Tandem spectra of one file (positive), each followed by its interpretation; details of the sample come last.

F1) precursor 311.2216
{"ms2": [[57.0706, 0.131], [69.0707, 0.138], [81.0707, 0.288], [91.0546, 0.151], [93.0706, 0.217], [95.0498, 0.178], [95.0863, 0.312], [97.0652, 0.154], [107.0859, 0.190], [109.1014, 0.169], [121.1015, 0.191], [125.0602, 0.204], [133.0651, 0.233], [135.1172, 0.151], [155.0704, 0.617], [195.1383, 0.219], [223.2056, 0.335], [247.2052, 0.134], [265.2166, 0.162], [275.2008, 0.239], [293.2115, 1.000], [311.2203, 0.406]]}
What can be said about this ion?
Ion formula C18H31O4+; adduct and structure open. (p = 0.98). Eluted at 5.5 min.
Peak formulas, by exact mass: m/z 57.0706 C4H9+ | m/z 69.0707 C5H9+ | m/z 81.0707 C6H9+ | m/z 91.0546 C7H7+ | m/z 93.0706 C7H9+ | m/z 95.0498 C6H7O+ | m/z 95.0863 C7H11+ | m/z 97.0652 C6H9O+ | m/z 107.0859 C8H11+ | m/z 109.1014 C8H13+ | m/z 125.0602 C7H9O2+ | m/z 133.0651 C9H9O+ | m/z 135.1172 C10H15+ | m/z 155.0704 C8H11O3+ | m/z 195.1383 C12H19O2+ | m/z 223.2056 C15H27O+ | m/z 265.2166 C17H29O2+ | m/z 275.2008 C18H27O2+ | m/z 293.2115 C18H29O3+ | m/z 311.2203 C18H31O4+ (precursor)

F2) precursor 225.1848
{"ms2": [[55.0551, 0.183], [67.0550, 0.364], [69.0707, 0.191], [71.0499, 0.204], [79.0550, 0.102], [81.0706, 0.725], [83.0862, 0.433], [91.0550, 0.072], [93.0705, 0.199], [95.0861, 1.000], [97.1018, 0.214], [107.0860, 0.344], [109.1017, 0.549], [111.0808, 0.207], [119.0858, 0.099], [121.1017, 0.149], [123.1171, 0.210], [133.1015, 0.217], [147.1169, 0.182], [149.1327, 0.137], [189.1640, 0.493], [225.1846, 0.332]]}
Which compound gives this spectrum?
Level 3: related to the [M+H-H2O]+ ion of 12-Hydroxy lauric acid, O=C(O)CCCCCCCCCCCO, with +C2H2 (+26.0157 Da). Ion formula C14H25O2+. Most simply C2H2 more (two carbons and a double bond), position undetermined. Treat the relationship as a lead only. Eluted at 5.5 min.
Peak formulas, by exact mass: m/z 55.0551 C4H7+ | m/z 67.0550 C5H7+ | m/z 69.0707 C5H9+ | m/z 71.0499 C4H7O+ | m/z 79.0550 C6H7+ | m/z 81.0706 C6H9+ | m/z 83.0862 C6H11+ | m/z 91.0550 C7H7+ | m/z 93.0705 C7H9+ | m/z 95.0861 C7H11+ | m/z 97.1018 C7H13+ | m/z 107.0860 C8H11+ | m/z 109.1017 C8H13+ | m/z 111.0808 C7H11O+ | m/z 119.0858 C9H11+ | m/z 147.1169 C11H15+ | m/z 149.1327 C11H17+ | m/z 189.1640 C14H21+ | m/z 225.1846 C14H25O2+ (precursor)

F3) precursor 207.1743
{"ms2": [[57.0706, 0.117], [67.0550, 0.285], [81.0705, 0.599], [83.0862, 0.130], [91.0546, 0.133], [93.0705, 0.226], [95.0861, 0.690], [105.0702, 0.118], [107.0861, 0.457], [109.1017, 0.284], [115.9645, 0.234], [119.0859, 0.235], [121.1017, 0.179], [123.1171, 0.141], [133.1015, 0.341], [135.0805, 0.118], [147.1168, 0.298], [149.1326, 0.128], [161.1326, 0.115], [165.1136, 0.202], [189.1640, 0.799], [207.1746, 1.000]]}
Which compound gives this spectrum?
Ion formula C14H23O+; adduct and structure open. (p = 1.00). Eluted at 5.5 min.
Peak formulas, by exact mass: m/z 57.0706 C4H9+ | m/z 67.0550 C5H7+ | m/z 81.0705 C6H9+ | m/z 83.0862 C6H11+ | m/z 91.0546 C7H7+ | m/z 93.0705 C7H9+ | m/z 95.0861 C7H11+ | m/z 105.0702 C8H9+ | m/z 107.0861 C8H11+ | m/z 109.1017 C8H13+ | m/z 119.0859 C9H11+ | m/z 133.1015 C10H13+ | m/z 135.0805 C9H11O+ | m/z 147.1168 C11H15+ | m/z 149.1326 C11H17+ | m/z 161.1326 C12H17+ | m/z 189.1640 C14H21+ | m/z 207.1746 C14H23O+ (precursor)

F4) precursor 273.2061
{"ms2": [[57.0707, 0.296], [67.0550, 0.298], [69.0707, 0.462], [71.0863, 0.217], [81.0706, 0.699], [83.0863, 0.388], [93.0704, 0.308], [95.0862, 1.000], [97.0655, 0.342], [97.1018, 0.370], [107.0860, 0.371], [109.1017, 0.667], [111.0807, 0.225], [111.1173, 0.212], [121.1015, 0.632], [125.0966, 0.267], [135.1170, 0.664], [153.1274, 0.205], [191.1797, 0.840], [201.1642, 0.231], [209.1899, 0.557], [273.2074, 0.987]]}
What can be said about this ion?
Likely formula C15H28O4 ([M+H]+, ion C15H29O4+). Likely class: Fatty Acyls. (p = 0.99). Eluted at 5.6 min.
Peak formulas, by exact mass: m/z 57.0707 C4H9+ | m/z 67.0550 C5H7+ | m/z 69.0707 C5H9+ | m/z 71.0863 C5H11+ | m/z 81.0706 C6H9+ | m/z 83.0863 C6H11+ | m/z 93.0704 C7H9+ | m/z 95.0862 C7H11+ | m/z 97.0655 C6H9O+ | m/z 97.1018 C7H13+ | m/z 107.0860 C8H11+ | m/z 109.1017 C8H13+ | m/z 111.0807 C7H11O+ | m/z 111.1173 C8H15+ | m/z 125.0966 C8H13O+ | m/z 135.1170 C10H15+ | m/z 153.1274 C10H17O+ | m/z 191.1797 C14H23+ | m/z 201.1642 C15H21+ | m/z 209.1899 C14H25O+ | m/z 273.2074 C15H29O4+ (precursor)
Ranked candidates for C15H28O4 [M+H]+: Pentadecanedioic acid, O=C(O)CCCCCCCCCCCCCC(=O)O: 0.46 | not listed: 0.54

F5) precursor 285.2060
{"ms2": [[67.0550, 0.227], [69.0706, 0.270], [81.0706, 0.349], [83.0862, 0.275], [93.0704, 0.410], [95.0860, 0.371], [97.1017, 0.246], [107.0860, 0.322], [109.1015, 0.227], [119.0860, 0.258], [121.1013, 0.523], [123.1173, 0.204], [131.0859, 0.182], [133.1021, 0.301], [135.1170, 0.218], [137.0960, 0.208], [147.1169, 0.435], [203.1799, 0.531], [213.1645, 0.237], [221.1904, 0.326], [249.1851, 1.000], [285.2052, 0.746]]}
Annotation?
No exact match. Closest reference: a known compound, O=C(O)CCCCCCCCCCC(=O)CCCCC(=O)O ([M+H]+ 315.2166), shifted by -30.0106 (-CH2O). So [M+H]+ of C16H28O4. The formula is firmer than the structure. Eluted at 5.6 min.
Peak formulas, by exact mass: m/z 67.0550 C5H7+ | m/z 69.0706 C5H9+ | m/z 81.0706 C6H9+ | m/z 83.0862 C6H11+ | m/z 93.0704 C7H9+ | m/z 95.0860 C7H11+ | m/z 97.1017 C7H13+ | m/z 107.0860 C8H11+ | m/z 109.1015 C8H13+ | m/z 119.0860 C9H11+ | m/z 131.0859 C10H11+ | m/z 133.1021 C10H13+ | m/z 135.1170 C10H15+ | m/z 137.0960 C9H13O+ | m/z 147.1169 C11H15+ | m/z 203.1799 C15H23+ | m/z 213.1645 C16H21+ | m/z 221.1904 C15H25O+ | m/z 249.1851 C16H25O2+ | m/z 285.2052 C16H29O4+ (precursor)

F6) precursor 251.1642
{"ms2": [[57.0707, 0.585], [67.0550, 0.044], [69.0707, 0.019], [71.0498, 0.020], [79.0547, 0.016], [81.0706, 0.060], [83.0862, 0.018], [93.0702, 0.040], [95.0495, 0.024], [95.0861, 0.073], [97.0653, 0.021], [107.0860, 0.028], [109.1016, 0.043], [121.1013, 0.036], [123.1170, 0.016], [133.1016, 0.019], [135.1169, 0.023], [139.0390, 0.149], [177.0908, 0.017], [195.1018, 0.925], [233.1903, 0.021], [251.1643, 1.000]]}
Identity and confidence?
Likely formula C15H22O3 ([M+H]+, ion C15H23O3+). (p = 0.99). Eluted at 5.6 min.
Peak formulas, by exact mass: m/z 57.0707 C4H9+ | m/z 67.0550 C5H7+ | m/z 81.0706 C6H9+ | m/z 93.0702 C7H9+ | m/z 95.0861 C7H11+ | m/z 109.1016 C8H13+ | m/z 139.0390 C7H7O3+ | m/z 195.1018 C11H15O3+ | m/z 251.1643 C15H23O3+ (precursor)
Ranked candidates for C15H22O3 [M+H]+: 3,5-Di-Tert-Butyl-4-Hydroxybenzoic Acid, CC(C)(C)c1cc(C(=O)O)cc(C(C)(C)C)c1O: 0.15 | not listed: 0.85

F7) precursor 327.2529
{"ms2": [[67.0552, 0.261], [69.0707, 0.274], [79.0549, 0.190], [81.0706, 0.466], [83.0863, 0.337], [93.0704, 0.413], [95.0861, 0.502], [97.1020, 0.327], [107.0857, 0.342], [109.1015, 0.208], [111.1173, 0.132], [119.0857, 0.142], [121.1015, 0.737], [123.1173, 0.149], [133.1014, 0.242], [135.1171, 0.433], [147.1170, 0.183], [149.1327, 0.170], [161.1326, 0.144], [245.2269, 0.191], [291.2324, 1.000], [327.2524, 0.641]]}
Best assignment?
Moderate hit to Neodihydroprotolichesterinic acid, CC1C(=O)OC(CCCCCCCCCC(C)(C)C)C1C(=O)O; C19H34O4 as [M+H]+. The formula is firmer than the structure. Alternative with the same formula: Nephromopsic acid (CCCCCCCCCCCCCC1OC(=O)C(C)C1C(=O)O). Eluted at 5.7 min.
Peak formulas, by exact mass: m/z 67.0552 C5H7+ | m/z 69.0707 C5H9+ | m/z 79.0549 C6H7+ | m/z 81.0706 C6H9+ | m/z 83.0863 C6H11+ | m/z 93.0704 C7H9+ | m/z 95.0861 C7H11+ | m/z 97.1020 C7H13+ | m/z 107.0857 C8H11+ | m/z 109.1015 C8H13+ | m/z 111.1173 C8H15+ | m/z 119.0857 C9H11+ | m/z 133.1014 C10H13+ | m/z 135.1171 C10H15+ | m/z 147.1170 C11H15+ | m/z 161.1326 C12H17+ | m/z 245.2269 C18H29+ | m/z 291.2324 C19H31O2+ | m/z 327.2524 C19H35O4+ (precursor)

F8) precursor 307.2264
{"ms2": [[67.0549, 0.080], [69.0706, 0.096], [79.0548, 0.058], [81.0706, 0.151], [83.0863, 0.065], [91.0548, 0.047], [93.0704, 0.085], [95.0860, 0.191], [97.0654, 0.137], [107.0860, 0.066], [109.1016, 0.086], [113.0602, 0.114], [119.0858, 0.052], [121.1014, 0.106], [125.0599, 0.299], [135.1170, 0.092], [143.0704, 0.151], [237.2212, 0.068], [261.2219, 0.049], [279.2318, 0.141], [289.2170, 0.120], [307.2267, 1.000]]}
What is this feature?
Ion formula C19H31O3+; adduct and structure open. (p = 1.00). Eluted at 5.8 min.
Peak formulas, by exact mass: m/z 67.0549 C5H7+ | m/z 69.0706 C5H9+ | m/z 79.0548 C6H7+ | m/z 81.0706 C6H9+ | m/z 83.0863 C6H11+ | m/z 91.0548 C7H7+ | m/z 93.0704 C7H9+ | m/z 95.0860 C7H11+ | m/z 97.0654 C6H9O+ | m/z 107.0860 C8H11+ | m/z 109.1016 C8H13+ | m/z 113.0602 C6H9O2+ | m/z 119.0858 C9H11+ | m/z 125.0599 C7H9O2+ | m/z 135.1170 C10H15+ | m/z 143.0704 C7H11O3+ | m/z 261.2219 C18H29O+ | m/z 289.2170 C19H29O2+ | m/z 307.2267 C19H31O3+ (precursor)

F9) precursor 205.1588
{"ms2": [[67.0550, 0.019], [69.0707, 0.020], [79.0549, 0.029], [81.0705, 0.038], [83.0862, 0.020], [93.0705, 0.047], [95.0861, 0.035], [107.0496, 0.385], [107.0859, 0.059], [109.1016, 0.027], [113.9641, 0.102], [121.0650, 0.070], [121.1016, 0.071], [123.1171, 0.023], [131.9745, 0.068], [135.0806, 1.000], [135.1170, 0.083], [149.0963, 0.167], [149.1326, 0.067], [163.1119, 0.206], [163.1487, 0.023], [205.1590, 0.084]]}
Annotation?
Ion formula C14H21O+; adduct and structure open. (p = 1.00). Eluted at 5.8 min.
Peak formulas, by exact mass: m/z 93.0705 C7H9+ | m/z 107.0496 C7H7O+ | m/z 107.0859 C8H11+ | m/z 121.0650 C8H9O+ | m/z 135.0806 C9H11O+ | m/z 135.1170 C10H15+ | m/z 149.0963 C10H13O+ | m/z 149.1326 C11H17+ | m/z 163.1119 C11H15O+ | m/z 205.1590 C14H21O+ (precursor)

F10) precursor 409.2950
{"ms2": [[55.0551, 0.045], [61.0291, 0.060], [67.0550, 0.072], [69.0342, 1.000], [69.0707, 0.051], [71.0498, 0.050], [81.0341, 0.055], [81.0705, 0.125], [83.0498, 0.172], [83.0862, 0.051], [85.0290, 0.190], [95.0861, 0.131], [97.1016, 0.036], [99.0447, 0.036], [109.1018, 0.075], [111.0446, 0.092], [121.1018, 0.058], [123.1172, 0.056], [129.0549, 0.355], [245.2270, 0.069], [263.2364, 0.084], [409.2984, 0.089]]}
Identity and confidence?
Ion formula C24H41O5+; adduct and structure open. Another ion of the same compound would help confirm this. (p = 0.90). Eluted at 5.9 min.
Peak formulas, by exact mass: m/z 55.0551 C4H7+ | m/z 61.0291 C2H5O2+ | m/z 67.0550 C5H7+ | m/z 69.0342 C4H5O+ | m/z 69.0707 C5H9+ | m/z 71.0498 C4H7O+ | m/z 81.0341 C5H5O+ | m/z 81.0705 C6H9+ | m/z 83.0498 C5H7O+ | m/z 83.0862 C6H11+ | m/z 85.0290 C4H5O2+ | m/z 95.0861 C7H11+ | m/z 109.1018 C8H13+ | m/z 111.0446 C6H7O2+ | m/z 129.0549 C6H9O3+ | m/z 245.2270 C18H29+ | m/z 409.2984 C24H41O5+ (precursor)

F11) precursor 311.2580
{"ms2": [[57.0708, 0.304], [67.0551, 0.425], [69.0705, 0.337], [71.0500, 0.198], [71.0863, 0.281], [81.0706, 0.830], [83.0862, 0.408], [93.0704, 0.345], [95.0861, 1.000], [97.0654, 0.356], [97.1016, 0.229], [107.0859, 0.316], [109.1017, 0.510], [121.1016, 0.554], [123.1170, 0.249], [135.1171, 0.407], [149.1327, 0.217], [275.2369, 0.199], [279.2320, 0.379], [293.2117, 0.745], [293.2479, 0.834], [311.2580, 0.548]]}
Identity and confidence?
Ion formula C19H35O3+; adduct and structure open. (p = 1.00). Eluted at 6.0 min.
Peak formulas, by exact mass: m/z 57.0708 C4H9+ | m/z 67.0551 C5H7+ | m/z 69.0705 C5H9+ | m/z 71.0500 C4H7O+ | m/z 71.0863 C5H11+ | m/z 81.0706 C6H9+ | m/z 83.0862 C6H11+ | m/z 93.0704 C7H9+ | m/z 95.0861 C7H11+ | m/z 97.0654 C6H9O+ | m/z 97.1016 C7H13+ | m/z 107.0859 C8H11+ | m/z 109.1017 C8H13+ | m/z 135.1171 C10H15+ | m/z 149.1327 C11H17+ | m/z 293.2479 C19H33O2+ | m/z 311.2580 C19H35O3+ (precursor)

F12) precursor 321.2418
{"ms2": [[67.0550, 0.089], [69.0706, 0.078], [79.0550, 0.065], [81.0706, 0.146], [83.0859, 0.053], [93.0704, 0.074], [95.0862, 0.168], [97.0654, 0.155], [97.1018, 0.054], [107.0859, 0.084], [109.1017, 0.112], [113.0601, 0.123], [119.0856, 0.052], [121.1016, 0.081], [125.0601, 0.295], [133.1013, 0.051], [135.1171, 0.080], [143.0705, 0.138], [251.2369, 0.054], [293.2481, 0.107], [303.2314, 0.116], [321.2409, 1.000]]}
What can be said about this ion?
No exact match. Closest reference: FA 18:2 ([M+H-H2O]+ 263.2369), shifted by +58.0055 (+C2H2O2). That gives C20H33O3+. The formula is firmer than the structure. Eluted at 6.1 min.
Peak formulas, by exact mass: m/z 67.0550 C5H7+ | m/z 69.0706 C5H9+ | m/z 79.0550 C6H7+ | m/z 81.0706 C6H9+ | m/z 83.0859 C6H11+ | m/z 93.0704 C7H9+ | m/z 95.0862 C7H11+ | m/z 97.0654 C6H9O+ | m/z 97.1018 C7H13+ | m/z 107.0859 C8H11+ | m/z 109.1017 C8H13+ | m/z 113.0601 C6H9O2+ | m/z 119.0856 C9H11+ | m/z 125.0601 C7H9O2+ | m/z 133.1013 C10H13+ | m/z 135.1171 C10H15+ | m/z 143.0705 C7H11O3+ | m/z 321.2409 C20H33O3+ (precursor)

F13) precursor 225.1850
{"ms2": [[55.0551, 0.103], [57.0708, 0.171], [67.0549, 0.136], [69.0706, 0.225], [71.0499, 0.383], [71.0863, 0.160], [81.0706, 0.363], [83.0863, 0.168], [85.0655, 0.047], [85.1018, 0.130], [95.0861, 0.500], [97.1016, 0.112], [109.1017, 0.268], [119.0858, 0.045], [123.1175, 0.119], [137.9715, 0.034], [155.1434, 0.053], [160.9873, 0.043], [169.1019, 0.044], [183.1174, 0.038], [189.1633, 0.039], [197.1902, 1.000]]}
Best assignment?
Ion formula C14H25O2+; adduct and structure open. Likely class: Fatty Acyls. (p = 1.00). Eluted at 6.1 min.
Peak formulas, by exact mass: m/z 55.0551 C4H7+ | m/z 57.0708 C4H9+ | m/z 67.0549 C5H7+ | m/z 69.0706 C5H9+ | m/z 71.0499 C4H7O+ | m/z 71.0863 C5H11+ | m/z 81.0706 C6H9+ | m/z 83.0863 C6H11+ | m/z 85.0655 C5H9O+ | m/z 85.1018 C6H13+ | m/z 95.0861 C7H11+ | m/z 97.1016 C7H13+ | m/z 109.1017 C8H13+ | m/z 119.0858 C9H11+ | m/z 155.1434 C10H19O+ | m/z 197.1902 C13H25O+

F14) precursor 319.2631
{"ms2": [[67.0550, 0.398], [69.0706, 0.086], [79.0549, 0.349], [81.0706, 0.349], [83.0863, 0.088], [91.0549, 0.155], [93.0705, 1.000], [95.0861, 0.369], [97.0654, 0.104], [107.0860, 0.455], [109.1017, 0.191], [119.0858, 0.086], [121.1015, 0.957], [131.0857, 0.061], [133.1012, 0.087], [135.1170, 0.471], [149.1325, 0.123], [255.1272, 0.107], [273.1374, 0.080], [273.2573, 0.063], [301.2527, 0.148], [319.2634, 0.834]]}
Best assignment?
Ion formula C21H35O2+; adduct and structure open. (p = 1.00). Eluted at 6.2 min.
Peak formulas, by exact mass: m/z 67.0550 C5H7+ | m/z 69.0706 C5H9+ | m/z 79.0549 C6H7+ | m/z 81.0706 C6H9+ | m/z 83.0863 C6H11+ | m/z 91.0549 C7H7+ | m/z 93.0705 C7H9+ | m/z 95.0861 C7H11+ | m/z 97.0654 C6H9O+ | m/z 107.0860 C8H11+ | m/z 109.1017 C8H13+ | m/z 119.0858 C9H11+ | m/z 131.0857 C10H11+ | m/z 133.1012 C10H13+ | m/z 135.1170 C10H15+ | m/z 149.1325 C11H17+ | m/z 319.2634 C21H35O2+ (precursor)

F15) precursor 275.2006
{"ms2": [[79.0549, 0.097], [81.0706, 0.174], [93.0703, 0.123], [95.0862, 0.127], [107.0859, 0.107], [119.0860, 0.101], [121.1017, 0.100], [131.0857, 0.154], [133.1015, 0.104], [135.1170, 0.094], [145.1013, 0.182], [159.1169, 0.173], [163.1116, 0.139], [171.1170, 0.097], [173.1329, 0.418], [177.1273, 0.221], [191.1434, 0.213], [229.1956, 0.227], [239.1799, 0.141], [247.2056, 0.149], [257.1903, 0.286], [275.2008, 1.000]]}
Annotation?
Ion formula C18H27O2+; adduct and structure open. (p = 1.00). Eluted at 6.2 min.
Peak formulas, by exact mass: m/z 79.0549 C6H7+ | m/z 81.0706 C6H9+ | m/z 93.0703 C7H9+ | m/z 95.0862 C7H11+ | m/z 107.0859 C8H11+ | m/z 119.0860 C9H11+ | m/z 131.0857 C10H11+ | m/z 133.1015 C10H13+ | m/z 135.1170 C10H15+ | m/z 145.1013 C11H13+ | m/z 159.1169 C12H15+ | m/z 163.1116 C11H15O+ | m/z 171.1170 C13H15+ | m/z 173.1329 C13H17+ | m/z 177.1273 C12H17O+ | m/z 191.1434 C13H19O+ | m/z 229.1956 C17H25+ | m/z 239.1799 C18H23+ | m/z 257.1903 C18H25O+ | m/z 275.2008 C18H27O2+ (precursor)

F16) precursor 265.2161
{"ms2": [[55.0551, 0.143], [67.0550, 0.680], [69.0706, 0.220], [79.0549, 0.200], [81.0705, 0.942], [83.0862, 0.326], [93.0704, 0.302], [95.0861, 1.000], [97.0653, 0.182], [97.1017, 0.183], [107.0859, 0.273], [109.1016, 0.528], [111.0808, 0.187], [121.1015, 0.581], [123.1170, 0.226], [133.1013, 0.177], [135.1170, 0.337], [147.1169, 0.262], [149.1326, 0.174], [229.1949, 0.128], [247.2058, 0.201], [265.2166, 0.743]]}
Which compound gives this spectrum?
Ion formula C17H29O2+; adduct and structure open. Likely class: Fatty Acyls. (p = 1.00). Eluted at 6.3 min.
Peak formulas, by exact mass: m/z 55.0551 C4H7+ | m/z 67.0550 C5H7+ | m/z 69.0706 C5H9+ | m/z 79.0549 C6H7+ | m/z 81.0705 C6H9+ | m/z 83.0862 C6H11+ | m/z 93.0704 C7H9+ | m/z 95.0861 C7H11+ | m/z 97.0653 C6H9O+ | m/z 97.1017 C7H13+ | m/z 107.0859 C8H11+ | m/z 109.1016 C8H13+ | m/z 111.0808 C7H11O+ | m/z 133.1013 C10H13+ | m/z 135.1170 C10H15+ | m/z 147.1169 C11H15+ | m/z 149.1326 C11H17+ | m/z 247.2058 C17H27O+ | m/z 265.2166 C17H29O2+ (precursor)

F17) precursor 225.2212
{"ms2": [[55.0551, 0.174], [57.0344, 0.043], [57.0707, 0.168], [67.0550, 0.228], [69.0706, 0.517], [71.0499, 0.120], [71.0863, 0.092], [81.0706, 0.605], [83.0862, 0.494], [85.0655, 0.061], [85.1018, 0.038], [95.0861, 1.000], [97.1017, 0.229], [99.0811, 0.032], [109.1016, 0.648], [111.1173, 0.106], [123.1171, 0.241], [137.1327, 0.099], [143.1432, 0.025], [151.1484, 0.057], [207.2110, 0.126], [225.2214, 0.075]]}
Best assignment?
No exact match. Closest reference: FOH 18:2 ([M+H]+ 267.2682), shifted by -42.0470 (-C3H6). Likely C15H28O, observed as [M+H]+. Most simply C3H6 fewer (shorter chain), position undetermined. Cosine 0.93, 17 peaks. Eluted at 6.3 min.
Peak formulas, by exact mass: m/z 55.0551 C4H7+ | m/z 57.0707 C4H9+ | m/z 67.0550 C5H7+ | m/z 69.0706 C5H9+ | m/z 71.0499 C4H7O+ | m/z 71.0863 C5H11+ | m/z 81.0706 C6H9+ | m/z 83.0862 C6H11+ | m/z 85.1018 C6H13+ | m/z 95.0861 C7H11+ | m/z 97.1017 C7H13+ | m/z 109.1016 C8H13+ | m/z 111.1173 C8H15+ | m/z 137.1327 C10H17+ | m/z 207.2110 C15H27+ | m/z 225.2214 C15H29O+ (precursor)

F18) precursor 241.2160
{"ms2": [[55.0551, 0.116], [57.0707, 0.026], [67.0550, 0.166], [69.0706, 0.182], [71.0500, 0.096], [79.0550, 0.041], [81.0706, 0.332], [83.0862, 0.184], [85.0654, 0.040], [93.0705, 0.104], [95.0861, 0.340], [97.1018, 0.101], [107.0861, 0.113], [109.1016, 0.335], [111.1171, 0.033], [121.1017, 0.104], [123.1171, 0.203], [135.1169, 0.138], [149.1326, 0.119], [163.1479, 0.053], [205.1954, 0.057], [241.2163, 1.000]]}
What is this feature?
Ion formula C15H29O2+; adduct and structure open. (p = 0.99). Eluted at 6.3 min.
Peak formulas, by exact mass: m/z 55.0551 C4H7+ | m/z 57.0707 C4H9+ | m/z 67.0550 C5H7+ | m/z 69.0706 C5H9+ | m/z 71.0500 C4H7O+ | m/z 79.0550 C6H7+ | m/z 81.0706 C6H9+ | m/z 83.0862 C6H11+ | m/z 85.0654 C5H9O+ | m/z 93.0705 C7H9+ | m/z 95.0861 C7H11+ | m/z 97.1018 C7H13+ | m/z 107.0861 C8H11+ | m/z 109.1016 C8H13+ | m/z 111.1171 C8H15+ | m/z 163.1479 C12H19+ | m/z 205.1954 C15H25+ | m/z 241.2163 C15H29O2+ (precursor)

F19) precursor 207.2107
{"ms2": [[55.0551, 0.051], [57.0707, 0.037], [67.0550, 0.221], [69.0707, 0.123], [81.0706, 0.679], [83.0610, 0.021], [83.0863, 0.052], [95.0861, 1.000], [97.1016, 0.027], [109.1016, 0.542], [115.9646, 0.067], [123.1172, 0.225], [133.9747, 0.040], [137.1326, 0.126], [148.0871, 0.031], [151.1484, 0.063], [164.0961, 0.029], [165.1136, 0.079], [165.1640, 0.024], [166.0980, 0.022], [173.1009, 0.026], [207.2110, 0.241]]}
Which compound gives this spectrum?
Ion formula C15H27+; adduct and structure open. (p = 1.00). Eluted at 6.3 min.
Peak formulas, by exact mass: m/z 55.0551 C4H7+ | m/z 67.0550 C5H7+ | m/z 69.0707 C5H9+ | m/z 81.0706 C6H9+ | m/z 83.0863 C6H11+ | m/z 95.0861 C7H11+ | m/z 109.1016 C8H13+ | m/z 137.1326 C10H17+ | m/z 151.1484 C11H19+ | m/z 207.2110 C15H27+ (precursor)

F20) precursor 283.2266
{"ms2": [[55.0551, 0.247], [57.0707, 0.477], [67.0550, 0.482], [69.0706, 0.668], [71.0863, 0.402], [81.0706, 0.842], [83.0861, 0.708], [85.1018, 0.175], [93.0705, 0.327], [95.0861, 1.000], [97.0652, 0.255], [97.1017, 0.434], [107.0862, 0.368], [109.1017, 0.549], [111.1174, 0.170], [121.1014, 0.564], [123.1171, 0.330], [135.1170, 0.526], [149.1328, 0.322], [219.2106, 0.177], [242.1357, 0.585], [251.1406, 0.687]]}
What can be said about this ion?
Ion formula C17H31O3+; adduct and structure open. (p = 0.99). Eluted at 6.3 min.
Peak formulas, by exact mass: m/z 55.0551 C4H7+ | m/z 57.0707 C4H9+ | m/z 67.0550 C5H7+ | m/z 69.0706 C5H9+ | m/z 71.0863 C5H11+ | m/z 81.0706 C6H9+ | m/z 83.0861 C6H11+ | m/z 85.1018 C6H13+ | m/z 93.0705 C7H9+ | m/z 95.0861 C7H11+ | m/z 97.0652 C6H9O+ | m/z 97.1017 C7H13+ | m/z 107.0862 C8H11+ | m/z 109.1017 C8H13+ | m/z 111.1174 C8H15+ | m/z 135.1170 C10H15+ | m/z 149.1328 C11H17+

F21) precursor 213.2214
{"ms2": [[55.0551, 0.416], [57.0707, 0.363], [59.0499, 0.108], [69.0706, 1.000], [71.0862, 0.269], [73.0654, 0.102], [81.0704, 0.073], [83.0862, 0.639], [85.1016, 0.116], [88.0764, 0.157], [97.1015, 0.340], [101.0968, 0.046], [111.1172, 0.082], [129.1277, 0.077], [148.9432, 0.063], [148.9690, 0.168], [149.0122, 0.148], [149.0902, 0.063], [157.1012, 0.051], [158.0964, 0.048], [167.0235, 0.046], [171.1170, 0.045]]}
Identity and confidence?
Likely formula C14H28O ([M+H]+, ion C14H29O+). (p = 0.92). Eluted at 6.4 min.
Peak formulas, by exact mass: m/z 55.0551 C4H7+ | m/z 57.0707 C4H9+ | m/z 59.0499 C3H7O+ | m/z 69.0706 C5H9+ | m/z 71.0862 C5H11+ | m/z 73.0654 C4H9O+ | m/z 81.0704 C6H9+ | m/z 83.0862 C6H11+ | m/z 85.1016 C6H13+ | m/z 97.1015 C7H13+ | m/z 101.0968 C6H13O+ | m/z 111.1172 C8H15+ | m/z 129.1277 C8H17O+

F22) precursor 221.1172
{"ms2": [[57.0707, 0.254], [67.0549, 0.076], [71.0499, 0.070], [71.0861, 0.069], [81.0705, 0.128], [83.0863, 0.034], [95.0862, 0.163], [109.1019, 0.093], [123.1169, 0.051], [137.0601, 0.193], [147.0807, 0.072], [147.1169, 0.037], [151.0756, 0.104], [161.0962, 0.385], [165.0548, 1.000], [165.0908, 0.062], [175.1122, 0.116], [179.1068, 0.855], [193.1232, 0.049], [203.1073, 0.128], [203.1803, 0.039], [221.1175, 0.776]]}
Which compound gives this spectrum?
Ion formula C13H17O3+; adduct and structure open. (p = 1.00). Eluted at 6.4 min.
Peak formulas, by exact mass: m/z 57.0707 C4H9+ | m/z 67.0549 C5H7+ | m/z 71.0499 C4H7O+ | m/z 71.0861 C5H11+ | m/z 81.0705 C6H9+ | m/z 95.0862 C7H11+ | m/z 109.1019 C8H13+ | m/z 137.0601 C8H9O2+ | m/z 147.0807 C10H11O+ | m/z 151.0756 C9H11O2+ | m/z 161.0962 C11H13O+ | m/z 165.0548 C9H9O3+ | m/z 165.0908 C10H13O2+ | m/z 175.1122 C12H15O+ | m/z 179.1068 C11H15O2+ | m/z 193.1232 C12H17O2+ | m/z 203.1073 C13H15O2+ | m/z 221.1175 C13H17O3+ (precursor)

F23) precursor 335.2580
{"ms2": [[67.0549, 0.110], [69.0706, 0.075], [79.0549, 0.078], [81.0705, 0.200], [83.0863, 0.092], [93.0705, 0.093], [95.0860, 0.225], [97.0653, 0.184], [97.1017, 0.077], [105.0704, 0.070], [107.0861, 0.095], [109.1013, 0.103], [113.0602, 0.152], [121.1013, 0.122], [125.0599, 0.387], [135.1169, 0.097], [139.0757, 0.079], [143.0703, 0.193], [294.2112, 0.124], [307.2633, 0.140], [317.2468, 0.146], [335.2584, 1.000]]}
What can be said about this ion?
Ion formula C21H35O3+; adduct and structure open. (p = 0.97). Eluted at 6.4 min.
Peak formulas, by exact mass: m/z 67.0549 C5H7+ | m/z 69.0706 C5H9+ | m/z 79.0549 C6H7+ | m/z 81.0705 C6H9+ | m/z 83.0863 C6H11+ | m/z 93.0705 C7H9+ | m/z 95.0860 C7H11+ | m/z 97.0653 C6H9O+ | m/z 97.1017 C7H13+ | m/z 105.0704 C8H9+ | m/z 107.0861 C8H11+ | m/z 109.1013 C8H13+ | m/z 113.0602 C6H9O2+ | m/z 125.0599 C7H9O2+ | m/z 135.1169 C10H15+ | m/z 139.0757 C8H11O2+ | m/z 143.0703 C7H11O3+ | m/z 335.2584 C21H35O3+ (precursor)

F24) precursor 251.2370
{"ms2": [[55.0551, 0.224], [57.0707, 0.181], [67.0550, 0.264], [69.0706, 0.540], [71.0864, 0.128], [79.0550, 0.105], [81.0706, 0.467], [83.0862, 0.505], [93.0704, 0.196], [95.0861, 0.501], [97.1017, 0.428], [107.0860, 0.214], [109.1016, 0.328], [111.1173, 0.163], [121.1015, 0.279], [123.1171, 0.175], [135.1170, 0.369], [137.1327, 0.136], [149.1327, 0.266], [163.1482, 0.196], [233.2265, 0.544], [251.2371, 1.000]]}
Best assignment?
Ion formula C17H31O+; adduct and structure open. (p = 1.00). Eluted at 6.5 min.
Peak formulas, by exact mass: m/z 55.0551 C4H7+ | m/z 57.0707 C4H9+ | m/z 67.0550 C5H7+ | m/z 69.0706 C5H9+ | m/z 71.0864 C5H11+ | m/z 79.0550 C6H7+ | m/z 81.0706 C6H9+ | m/z 83.0862 C6H11+ | m/z 93.0704 C7H9+ | m/z 95.0861 C7H11+ | m/z 97.1017 C7H13+ | m/z 107.0860 C8H11+ | m/z 109.1016 C8H13+ | m/z 111.1173 C8H15+ | m/z 135.1170 C10H15+ | m/z 137.1327 C10H17+ | m/z 149.1327 C11H17+ | m/z 163.1482 C12H19+ | m/z 233.2265 C17H29+ | m/z 251.2371 C17H31O+ (precursor)

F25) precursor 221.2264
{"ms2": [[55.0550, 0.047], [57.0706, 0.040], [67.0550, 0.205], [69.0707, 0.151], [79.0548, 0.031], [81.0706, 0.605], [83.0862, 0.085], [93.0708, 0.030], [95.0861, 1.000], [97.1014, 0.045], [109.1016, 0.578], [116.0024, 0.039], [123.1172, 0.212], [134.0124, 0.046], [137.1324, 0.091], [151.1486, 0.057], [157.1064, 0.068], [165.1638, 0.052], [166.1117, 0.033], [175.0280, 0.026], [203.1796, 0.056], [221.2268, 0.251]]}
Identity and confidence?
Ion formula C16H29+; adduct and structure open. (p = 1.00). Eluted at 6.7 min.
Peak formulas, by exact mass: m/z 55.0550 C4H7+ | m/z 67.0550 C5H7+ | m/z 69.0707 C5H9+ | m/z 81.0706 C6H9+ | m/z 83.0862 C6H11+ | m/z 95.0861 C7H11+ | m/z 97.1014 C7H13+ | m/z 109.1016 C8H13+ | m/z 137.1324 C10H17+ | m/z 151.1486 C11H19+ | m/z 165.1638 C12H21+ | m/z 221.2268 C16H29+ (precursor)

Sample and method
Sample origin: Homo sapiens
MS platform: Q Exactive
Study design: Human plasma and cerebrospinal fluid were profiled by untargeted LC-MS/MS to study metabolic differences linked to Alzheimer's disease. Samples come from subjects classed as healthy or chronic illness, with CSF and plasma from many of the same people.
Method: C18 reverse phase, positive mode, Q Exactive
Material: cerebrospinal fluid
Clinical group: healthy
Extract: methanol-water (4:1)
Dataset: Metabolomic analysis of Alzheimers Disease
Keywords: Alzheimer's, Plasma, CSF
Repository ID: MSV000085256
